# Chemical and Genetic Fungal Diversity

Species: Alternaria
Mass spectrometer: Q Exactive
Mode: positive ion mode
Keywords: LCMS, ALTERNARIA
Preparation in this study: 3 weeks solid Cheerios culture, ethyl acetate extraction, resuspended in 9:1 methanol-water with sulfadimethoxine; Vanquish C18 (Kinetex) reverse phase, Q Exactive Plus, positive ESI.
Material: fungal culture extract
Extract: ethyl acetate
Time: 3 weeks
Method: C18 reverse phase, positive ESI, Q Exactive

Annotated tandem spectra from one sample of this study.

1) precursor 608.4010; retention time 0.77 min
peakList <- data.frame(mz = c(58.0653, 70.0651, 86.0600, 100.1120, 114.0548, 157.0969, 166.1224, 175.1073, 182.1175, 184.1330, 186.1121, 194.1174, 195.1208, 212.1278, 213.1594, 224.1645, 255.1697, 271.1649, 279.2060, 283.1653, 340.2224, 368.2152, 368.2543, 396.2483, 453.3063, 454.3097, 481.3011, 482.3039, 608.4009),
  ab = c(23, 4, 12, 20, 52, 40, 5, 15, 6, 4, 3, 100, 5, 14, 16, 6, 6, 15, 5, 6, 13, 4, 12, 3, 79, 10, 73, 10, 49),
  ion = c("C3H8N+", NA, "C4H8NO+", "C6H14N+", "C5H8NO2+", "C7H13N2O2+", "C10H16NO+", "C7H15N2O3+", "C10H16NO2+", NA, NA, "C11H16NO2+", NA, "C11H18NO3+", "C11H21N2O2+", "C13H22NO2+", "C13H23N2O3+", "C13H23N2O4+", "C16H27N2O2+", "C14H23N2O4+", "C17H30N3O4+", NA, "C19H34N3O4+", NA, "C23H41N4O5+", NA, "C24H41N4O6+", NA, "C31H54N5O7+ precursor"))
Assignment: Likely formula C31H53N5O7 ([M+H]+, ion C31H54N5O7+). Confidence 1.00.
Candidates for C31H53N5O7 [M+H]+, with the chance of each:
- CCC(C)C1NC(=O)C2CCCN2C(=O)C(C(C)CC)OC(=O)CCNC(=O)C(C)N(C)C(=O)C(C(C)CC)N(C)C1=O (0.07)
- CCC(C)C1N=C(O)C2CCCN2C(=O)C(CC(C)C)OC(=O)CCN=C(O)C(C)N(C)C(=O)C(C(C)CC)N(C)C1=O (0.06)
- not listed (0.87)

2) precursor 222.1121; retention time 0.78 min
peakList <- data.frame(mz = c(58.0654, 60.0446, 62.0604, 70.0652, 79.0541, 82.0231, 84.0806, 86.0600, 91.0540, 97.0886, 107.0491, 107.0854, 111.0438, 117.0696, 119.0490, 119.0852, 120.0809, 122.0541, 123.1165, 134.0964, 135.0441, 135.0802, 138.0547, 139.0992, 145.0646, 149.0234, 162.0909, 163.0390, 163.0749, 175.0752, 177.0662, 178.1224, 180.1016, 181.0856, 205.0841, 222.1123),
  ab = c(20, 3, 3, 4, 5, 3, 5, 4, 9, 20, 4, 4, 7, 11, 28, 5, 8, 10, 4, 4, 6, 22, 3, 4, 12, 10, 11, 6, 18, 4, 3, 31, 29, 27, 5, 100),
  ion = c("C3H8N+", "C2H6NO+", "C2H8NO+", "C4H8N+", "C6H7+", NA, "C5H10N+", "C4H8NO+", "C7H7+", NA, "C7H7O+", "C8H11+", "C6H7O2+", "C9H9+", "C8H7O+", "C9H11+", "C8H10N+", NA, "C9H15+ (C3HNO3 lost)", "C9H12N+ (C3H4O3 lost)", "C8H7O2+ (C4H9NO lost)", "C9H11O+ (C3H5NO2 lost)", "C7H8NO2+ (C5H8O lost)", NA, "C10H9O+ (C2H7NO2 lost)", "C8H5O3+ (C4H11N lost)", "C10H12NO+ (C2H4O2 lost)", "C9H7O3+ (C3H9N lost)", "C10H11O2+ (C2H5NO lost)", "C11H11O2+ (CH5NO lost)", NA, "C11H16NO+ (CO2 lost)", "C10H14NO2+ (C2H2O lost)", "C10H13O3+ (C2H3N lost)", NA, "C12H16NO3+ precursor"))
Assignment: Composition C12H16NO3+; not identified further. Confidence 0.98.

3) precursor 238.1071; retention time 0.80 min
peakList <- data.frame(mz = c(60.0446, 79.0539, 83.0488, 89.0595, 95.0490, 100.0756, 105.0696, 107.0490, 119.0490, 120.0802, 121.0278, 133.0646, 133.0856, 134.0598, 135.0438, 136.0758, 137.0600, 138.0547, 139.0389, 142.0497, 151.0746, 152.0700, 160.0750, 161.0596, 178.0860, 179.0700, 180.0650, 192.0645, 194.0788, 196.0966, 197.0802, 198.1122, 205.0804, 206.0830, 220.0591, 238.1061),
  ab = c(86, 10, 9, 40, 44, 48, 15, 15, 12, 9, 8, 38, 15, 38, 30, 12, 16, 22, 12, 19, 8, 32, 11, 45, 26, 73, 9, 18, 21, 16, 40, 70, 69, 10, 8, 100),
  ion = c("C2H6NO+", "C6H7+", "C5H7O+", "C4H9O2+", "C6H7O+", "C5H10NO+", "C8H9+", "C7H7O+", "C8H7O+", "C8H10N+", "C7H5O2+", "C9H9O+", "C6H13O3+", "C8H8NO+", "C8H7O2+", "C8H10NO+", "C8H9O2+", "C7H8NO2+", "C7H7O3+ (C5H9NO lost)", "C6H8NO3+ (C6H8O lost)", "C9H11O2+ (C3H5NO2 lost)", "C8H10NO2+ (C4H6O2 lost)", "C10H10NO+ (C2H6O3 lost)", "C10H9O2+ (C2H7NO2 lost)", "C10H12NO2+ (C2H4O2 lost)", "C10H11O3+ (C2H5NO lost)", "C9H10NO3+ (C3H6O lost)", "C10H10NO3+ (C2H6O lost)", NA, "C10H14NO3+ (C2H2O lost)", "C10H13O4+ (C2H3N lost)", NA, NA, NA, NA, "C12H16NO4+ precursor"))
Assignment: Composition C12H16NO4+; not identified further. Confidence 0.99.

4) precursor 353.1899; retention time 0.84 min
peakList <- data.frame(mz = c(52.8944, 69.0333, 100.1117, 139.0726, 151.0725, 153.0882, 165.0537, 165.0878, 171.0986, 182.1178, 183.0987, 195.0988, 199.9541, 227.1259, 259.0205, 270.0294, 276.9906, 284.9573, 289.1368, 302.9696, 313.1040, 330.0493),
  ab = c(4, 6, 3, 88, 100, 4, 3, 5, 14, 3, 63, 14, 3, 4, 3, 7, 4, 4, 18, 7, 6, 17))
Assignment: No confident match or formula.

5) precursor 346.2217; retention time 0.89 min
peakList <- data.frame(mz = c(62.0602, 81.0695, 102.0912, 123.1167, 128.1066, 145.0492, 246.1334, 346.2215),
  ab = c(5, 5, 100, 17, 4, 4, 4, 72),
  ion = c("C2H8NO+", "C6H9+", "C5H12NO+", "C9H15+", NA, "C6H9O4+", "C11H20NO5+", "C17H32NO6+ precursor"))
Assignment: Composition C17H32NO6+; not identified further. Confidence 0.99.

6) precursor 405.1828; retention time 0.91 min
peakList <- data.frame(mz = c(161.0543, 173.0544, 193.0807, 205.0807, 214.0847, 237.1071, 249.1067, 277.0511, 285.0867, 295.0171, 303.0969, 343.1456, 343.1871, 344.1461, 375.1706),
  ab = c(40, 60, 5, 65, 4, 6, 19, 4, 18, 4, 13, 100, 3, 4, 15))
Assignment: No annotation.

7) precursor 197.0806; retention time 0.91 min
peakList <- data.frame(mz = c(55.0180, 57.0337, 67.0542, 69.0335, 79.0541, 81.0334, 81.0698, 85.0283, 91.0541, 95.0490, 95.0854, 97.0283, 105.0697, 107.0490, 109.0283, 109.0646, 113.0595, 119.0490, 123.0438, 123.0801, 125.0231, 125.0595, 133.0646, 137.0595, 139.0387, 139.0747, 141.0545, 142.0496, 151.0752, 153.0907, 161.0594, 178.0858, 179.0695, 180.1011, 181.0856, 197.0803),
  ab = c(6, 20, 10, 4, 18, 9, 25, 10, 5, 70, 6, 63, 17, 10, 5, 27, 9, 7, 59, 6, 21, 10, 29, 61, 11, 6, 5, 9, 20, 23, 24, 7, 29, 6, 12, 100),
  ion = c("C3H3O+", "C3H5O+", "C5H7+", "C4H5O+", "C6H7+", "C5H5O+", "C6H9+", "C4H5O2+", "C7H7+", "C6H7O+", "C7H11+", "C5H5O2+", "C8H9+ (C2H4O4 lost)", "C7H7O+ (C3H6O3 lost)", "C6H5O2+ (C4H8O2 lost)", "C7H9O+ (C3H4O3 lost)", "C6H9O2+ (C4H4O2 lost)", "C8H7O+ (C2H6O3 lost)", "C7H7O2+ (C3H6O2 lost)", "C8H11O+ (C2H2O3 lost)", "C6H5O3+ (C4H8O lost)", "C7H9O2+ (C3H4O2 lost)", "C9H9O+ (CH2O2 + H2O lost)", "C8H9O2+ (C2H4O2 lost)", "C7H7O3+ (C3H6O lost)", "C8H11O2+ (C2H2O2 lost)", "C7H9O3+ (C3H4O lost)", NA, "C9H11O2+ (CH2O2 lost)", "C9H13O2+ (CO2 lost)", "C10H9O2+ (2 H2O lost)", NA, "C10H11O3+ (H2O lost)", NA, NA, "C10H13O4+ precursor"))
Assignment: Composition C10H13O4+; not identified further. Confidence 1.00.

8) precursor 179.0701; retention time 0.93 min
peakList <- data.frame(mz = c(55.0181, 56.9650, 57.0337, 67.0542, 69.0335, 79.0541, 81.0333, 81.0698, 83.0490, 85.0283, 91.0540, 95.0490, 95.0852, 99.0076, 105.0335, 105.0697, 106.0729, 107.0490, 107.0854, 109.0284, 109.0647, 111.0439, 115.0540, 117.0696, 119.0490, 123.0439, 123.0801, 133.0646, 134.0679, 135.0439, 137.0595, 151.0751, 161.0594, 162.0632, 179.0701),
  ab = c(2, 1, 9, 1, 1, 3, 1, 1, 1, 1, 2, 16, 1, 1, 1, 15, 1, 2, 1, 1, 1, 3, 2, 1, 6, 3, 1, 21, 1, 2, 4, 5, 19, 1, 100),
  ion = c("C3H3O+", NA, "C3H5O+", NA, NA, "C6H7+", "C5H5O+ (C5H6O2 lost)", "C6H9+ (C4H2O3 lost)", "C5H7O+ (C5H4O2 lost)", "C4H5O2+ (C6H6O lost)", "C7H7+ (C3H4O3 lost)", "C6H7O+ (C4H4O2 lost)", "C7H11+ (C3O3 lost)", "C4H3O3+ (C6H8 lost)", NA, "C8H9+ (C2H2O3 lost)", NA, "C7H7O+ (C3H4O2 lost)", NA, "C6H5O2+ (C4H6O lost)", "C7H9O+ (C3H2O2 lost)", "C6H7O2+ (C4H4O lost)", "C9H7+ (CH2O2 + H2O lost)", "C9H9+ (CH2O3 lost)", "C8H7O+ (C2H4O2 lost)", "C7H7O2+ (C3H4O lost)", "C8H11O+ (C2O2 lost)", "C9H9O+ (CH2O2 lost)", NA, "C8H7O2+ (C2H4O lost)", "C8H9O2+ (C2H2O lost)", "C9H11O2+ (CO lost)", "C10H9O2+ (H2O lost)", NA, "C10H11O3+ precursor"))
Assignment: Composition C10H11O3+; not identified further. Confidence 1.00.

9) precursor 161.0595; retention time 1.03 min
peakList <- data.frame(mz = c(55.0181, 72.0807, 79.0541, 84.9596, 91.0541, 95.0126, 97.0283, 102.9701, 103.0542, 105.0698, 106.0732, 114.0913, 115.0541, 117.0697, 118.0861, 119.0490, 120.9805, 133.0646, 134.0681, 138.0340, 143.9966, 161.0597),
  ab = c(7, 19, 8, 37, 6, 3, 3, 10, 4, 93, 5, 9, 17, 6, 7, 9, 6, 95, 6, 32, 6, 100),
  ion = c("C3H3O+", NA, "C6H7+ (C4H2O2 lost)", NA, "C7H7+ (C3H2O2 lost)", NA, NA, NA, "C8H7+ (C2H2O2 lost)", "C8H9+ (C2O2 lost)", NA, NA, "C9H7+ (CH2O2 lost)", "C9H9+ (CO2 lost)", NA, "C8H7O+ (C2H2O lost)", NA, "C9H9O+ (CO lost)", NA, NA, NA, "C10H9O2+ precursor"))
Assignment: Composition C10H9O2+; not identified further. Confidence 1.00.

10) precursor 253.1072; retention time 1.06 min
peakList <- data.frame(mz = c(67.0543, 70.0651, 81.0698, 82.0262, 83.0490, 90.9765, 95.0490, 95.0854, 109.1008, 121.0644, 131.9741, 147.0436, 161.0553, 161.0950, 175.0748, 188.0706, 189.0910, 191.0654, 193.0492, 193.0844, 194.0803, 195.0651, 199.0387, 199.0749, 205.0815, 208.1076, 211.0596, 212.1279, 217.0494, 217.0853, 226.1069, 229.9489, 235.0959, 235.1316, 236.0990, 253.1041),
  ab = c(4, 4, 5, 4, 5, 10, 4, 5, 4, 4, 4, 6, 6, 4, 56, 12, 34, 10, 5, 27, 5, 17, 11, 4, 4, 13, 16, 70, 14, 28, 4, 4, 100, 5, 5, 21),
  ion = c("C5H7+", NA, "C6H9+", NA, "C5H7O+", NA, "C6H7O+", "C7H11+", NA, "C8H9O+", NA, "C9H7O2+", NA, "C11H13O+ (C2H4O4 lost)", "C11H11O2+ (C2H6O3 lost)", NA, "C12H13O2+ (CH2O2 + H2O lost)", NA, "C10H9O4+ (C3H8O lost)", NA, NA, "C10H11O4+ (C3H6O lost)", NA, NA, NA, NA, "C10H11O5+ (C3H6 lost)", NA, NA, "C13H13O3+ (2 H2O lost)", NA, NA, "C13H15O4+ (H2O lost)", NA, NA, "C13H17O5+ precursor"))
Assignment: Likely formula C13H16O5 ([M+H]+, ion C13H17O5+). Confidence 0.92.

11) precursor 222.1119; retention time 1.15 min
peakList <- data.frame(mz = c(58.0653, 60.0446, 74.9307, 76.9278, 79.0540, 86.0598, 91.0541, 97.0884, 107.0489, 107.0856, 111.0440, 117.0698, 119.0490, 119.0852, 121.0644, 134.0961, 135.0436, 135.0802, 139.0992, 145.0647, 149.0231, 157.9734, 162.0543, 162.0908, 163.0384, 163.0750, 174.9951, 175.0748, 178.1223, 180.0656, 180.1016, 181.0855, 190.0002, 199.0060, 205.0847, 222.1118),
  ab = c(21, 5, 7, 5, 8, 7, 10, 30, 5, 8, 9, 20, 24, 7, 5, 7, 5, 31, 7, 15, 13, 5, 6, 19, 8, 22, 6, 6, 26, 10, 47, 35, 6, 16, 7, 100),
  ion = c("C3H8N+", "C2H6NO+", NA, NA, "C6H7+", "C4H8NO+", "C7H7+", NA, "C7H7O+", "C8H11+", "C6H7O2+", "C9H9+", "C8H7O+", "C9H11+", "C8H9O+", "C9H12N+ (C3H4O3 lost)", "C8H7O2+ (C4H9NO lost)", "C9H11O+ (C3H5NO2 lost)", NA, "C10H9O+ (C2H7NO2 lost)", "C8H5O3+ (C4H11N lost)", NA, "C9H8NO2+ (C3H8O lost)", "C10H12NO+ (C2H4O2 lost)", "C9H7O3+ (C3H9N lost)", "C10H11O2+ (C2H5NO lost)", NA, "C11H11O2+ (CH5NO lost)", "C11H16NO+ (CO2 lost)", "C9H10NO3+ (C3H6 lost)", "C10H14NO2+ (C2H2O lost)", "C10H13O3+ (C2H3N lost)", NA, NA, "C12H13O3+ (NH3 lost)", "C12H16NO3+ precursor"))
Assignment: Composition C12H16NO3+; not identified further. Confidence 0.98.

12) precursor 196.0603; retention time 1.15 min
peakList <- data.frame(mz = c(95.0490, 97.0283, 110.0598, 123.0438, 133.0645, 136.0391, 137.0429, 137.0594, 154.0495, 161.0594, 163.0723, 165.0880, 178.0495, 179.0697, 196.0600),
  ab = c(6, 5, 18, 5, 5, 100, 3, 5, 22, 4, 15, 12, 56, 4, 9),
  ion = c("C6H7O+", "C5H5O2+ (C4H5NO2 lost)", "C6H8NO+ (C3H2O3 lost)", "C7H7O2+ (C2H3NO2 lost)", NA, "C7H6NO2+ (C2H4O2 lost)", NA, "C8H9O2+ (CHNO2 lost)", "C7H8NO3+ (C2H2O lost)", NA, NA, NA, "C9H8NO3+ (H2O lost)", NA, "C9H10NO4+ precursor"))
Assignment: Likely formula C9H9NO4 ([M+H]+, ion C9H10NO4+). Confidence 0.98.

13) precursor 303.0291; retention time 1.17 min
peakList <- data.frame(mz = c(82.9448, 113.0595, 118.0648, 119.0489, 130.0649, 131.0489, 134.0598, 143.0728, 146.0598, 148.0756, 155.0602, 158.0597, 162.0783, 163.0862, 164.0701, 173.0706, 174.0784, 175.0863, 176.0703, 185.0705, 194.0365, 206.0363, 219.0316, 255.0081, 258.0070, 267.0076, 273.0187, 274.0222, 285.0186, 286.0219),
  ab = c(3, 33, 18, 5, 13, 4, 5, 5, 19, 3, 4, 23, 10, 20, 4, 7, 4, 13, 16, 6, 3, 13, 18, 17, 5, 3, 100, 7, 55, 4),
  ion = c(NA, "C6H9O2+", "C8H8N+", "C8H7O+", "C9H8N+", NA, "C8H8NO+", NA, "C9H8NO+", NA, NA, "C10H8NO+", NA, "C9H11N2O+", NA, "C10H9N2O+", NA, "C10H11N2O+", "C10H10NO2+", "C11H9N2O+", NA, "C11H9ClNO+ (CH4ClNO2 lost)", "C11H8ClN2O+ (CH5ClO2 lost)", "C11H9Cl2N2O+ (CH4O2 lost)", "C11H10Cl2NO2+ (CH3NO lost)", NA, "C11H11Cl2N2O2+ (CH2O lost)", NA, "C12H11Cl2N2O2+ (H2O lost)", NA))
Assignment: Likely formula C12H12Cl2N2O3 ([M+H]+, ion C12H13Cl2N2O3+). Confidence 0.92.

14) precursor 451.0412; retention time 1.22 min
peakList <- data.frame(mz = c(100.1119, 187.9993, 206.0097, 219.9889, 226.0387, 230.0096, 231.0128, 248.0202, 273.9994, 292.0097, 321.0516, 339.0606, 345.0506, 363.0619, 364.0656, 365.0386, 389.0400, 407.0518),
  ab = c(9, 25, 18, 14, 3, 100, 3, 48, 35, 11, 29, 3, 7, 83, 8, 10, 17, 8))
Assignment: Not annotated.

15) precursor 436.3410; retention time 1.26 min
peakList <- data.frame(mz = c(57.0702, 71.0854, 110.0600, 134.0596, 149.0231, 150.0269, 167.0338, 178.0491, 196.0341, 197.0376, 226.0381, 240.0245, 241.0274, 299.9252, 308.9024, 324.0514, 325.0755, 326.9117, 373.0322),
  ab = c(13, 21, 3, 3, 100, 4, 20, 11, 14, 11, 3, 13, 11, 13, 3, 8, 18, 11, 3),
  ion = c("C4H9+", "C5H11+", NA, NA, "C8H5O3+", NA, "C8H7O4+", "C9H8NO3+", NA, NA, NA, NA, NA, NA, NA, NA, NA, NA, NA))
Assignment: Composition C26H46NO4+; not identified further. Confidence 0.97.
Candidates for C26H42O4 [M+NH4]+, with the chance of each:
- Diisononyl phthalate, CC(C)CCCCCCOC(=O)c1ccccc1C(=O)OCCCCCCC(C)C (0.35)
- Dinonyl phthalate, CCCCCCCCCOC(=O)c1ccccc1C(=O)OCCCCCCCCC (0.05)
- not listed (0.60)

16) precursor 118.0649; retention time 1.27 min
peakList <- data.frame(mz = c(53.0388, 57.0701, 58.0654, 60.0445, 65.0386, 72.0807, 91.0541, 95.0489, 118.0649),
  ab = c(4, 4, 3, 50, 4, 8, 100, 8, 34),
  ion = c(NA, NA, NA, NA, NA, NA, "C7H7+ (HCN lost)", NA, "C8H8N+ precursor"))
Assignment: Composition C8H8N+; not identified further. Confidence 1.00.

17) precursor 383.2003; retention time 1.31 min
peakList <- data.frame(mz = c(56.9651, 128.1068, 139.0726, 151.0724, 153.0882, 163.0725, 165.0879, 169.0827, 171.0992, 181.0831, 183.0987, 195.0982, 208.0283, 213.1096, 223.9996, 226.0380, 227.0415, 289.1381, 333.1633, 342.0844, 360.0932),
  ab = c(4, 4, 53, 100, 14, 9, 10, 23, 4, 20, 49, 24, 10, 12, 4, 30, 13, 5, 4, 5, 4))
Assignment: Unassigned.

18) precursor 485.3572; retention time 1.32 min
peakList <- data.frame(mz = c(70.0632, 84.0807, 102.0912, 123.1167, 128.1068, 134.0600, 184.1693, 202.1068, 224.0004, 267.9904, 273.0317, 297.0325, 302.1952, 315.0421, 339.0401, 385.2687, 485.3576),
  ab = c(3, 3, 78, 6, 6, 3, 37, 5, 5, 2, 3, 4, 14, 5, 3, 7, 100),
  ion = c(NA, "C5H10N+", "C5H12NO+", "C9H15+", "C7H14NO+", NA, "C11H22NO+", "C9H16NO4+", NA, NA, NA, NA, "C15H28NO5+", NA, NA, "C20H37N2O5+", "C26H49N2O6+ precursor"))
Assignment: Likely formula C26H48N2O6 ([M+H]+, ion C26H49N2O6+). Confidence 0.96.
Candidates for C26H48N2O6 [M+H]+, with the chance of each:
- CC1(C)CC(OC(=O)CCC(=O)OC2CC(C)(C)N(CCO)C(C)(C)C2)CC(C)(C)N1CCO (0.49)
- CCON1C(C)(C)CC(OC(=O)CCC(=O)OC2CC(C)(C)N(OCC)C(C)(C)C2)CC1(C)C (0.05)
- not listed (0.46)
